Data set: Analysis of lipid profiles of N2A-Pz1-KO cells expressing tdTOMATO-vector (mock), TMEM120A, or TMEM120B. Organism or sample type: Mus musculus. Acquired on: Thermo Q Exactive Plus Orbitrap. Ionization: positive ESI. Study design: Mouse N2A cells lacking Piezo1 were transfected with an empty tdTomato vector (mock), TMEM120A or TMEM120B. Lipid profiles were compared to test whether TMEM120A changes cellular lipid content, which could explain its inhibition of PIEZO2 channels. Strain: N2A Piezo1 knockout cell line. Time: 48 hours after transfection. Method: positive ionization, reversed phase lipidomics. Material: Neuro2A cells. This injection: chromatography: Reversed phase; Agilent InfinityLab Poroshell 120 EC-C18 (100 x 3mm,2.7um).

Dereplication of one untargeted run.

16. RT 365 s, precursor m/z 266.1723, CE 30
++++ (>50%): [266.1720 [C13H25NNaO3+ (precursor)]]
+ (<4%): [59.0499 [C3H7O+] / 97.0339 / 102.1279 [C6H16N+ (C7H9NaO3 lost)] / 156.1221]
Annotation: Ion C13H25NNaO3+, likely [M+Na]+ of C13H25NO3; structure open. Likely class: Fatty Acyls. Another ion of the same compound would help confirm this. Estimated probability 0.92.

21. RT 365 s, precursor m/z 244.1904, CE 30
++++ (>50%): [226.1797 [C13H24NO2+ (H2O lost)]]
+++ (15-50%): [180.1744 [C12H22N+ (CH2O2 + H2O lost)]]
++ (4-15%): [81.0704 [C6H9+ (C7H17NO3 lost)] / 83.0861 [C6H11+ (C7H15NO3 lost)] / 95.0858 [C7H11+ (C6H15NO3 lost)] / 97.1015 [C7H13+ (C6H13NO3 lost)] / 107.0858 [C8H11+ (C5H15NO3 lost)] / 121.1014 [C9H13+ (C4H13NO3 lost)] / 163.1479 [C12H19+ (CH7NO3 lost)] / 181.1583 [C12H21O+ (CH5NO2 lost)] / 198.1846 / 208.1686]
+ (<4%): [69.0704 / 93.0703 / 97.0370 / 111.0806 / 142.9951 / 173.1324]
Annotation: Ion C13H26NO3+, likely [M+H]+ of C13H25NO3; structure open. Likely class: Fatty Acyls. Estimated probability 0.99.
Structure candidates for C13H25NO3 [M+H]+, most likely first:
- 13-amino-13-oxotridecanoic acid, NC(=O)CCCCCCCCCCCC(=O)O (in silico) (0.21)
- none of these (0.79)

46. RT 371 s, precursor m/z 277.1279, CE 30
++++ (>50%): [157.0493 [C7H9O4+ (C5H12O3 lost)]]
++ (4-15%): [98.9758 / 104.9928 / 105.0186 [C3H5O4+ (C9H16O3 lost)] / 116.9860 / 129.0180 [C5H5O4+ (C7H16O3 lost)] / 133.0493 [C5H9O4+ (C7H12O3 lost)] / 203.0916 [C9H15O5+ (C3H6O2 lost)]]
+ (<4%): [115.0390 / 139.0026 / 149.0226 / 185.0444]
Annotation: Triethyl citrate, CCOC(=O)CC(O)(CC(=O)OCC)C(=O)OCC; C12H20O7, [M+H]+. No standard was run. Likely class: Carboxylic acids and derivatives. Estimated probability 0.92.
Structure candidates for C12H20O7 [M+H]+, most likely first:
- Triethyl citrate, CCOC(=O)CC(O)(CC(=O)OCC)C(=O)OCC (0.92)
- none of these (0.08)
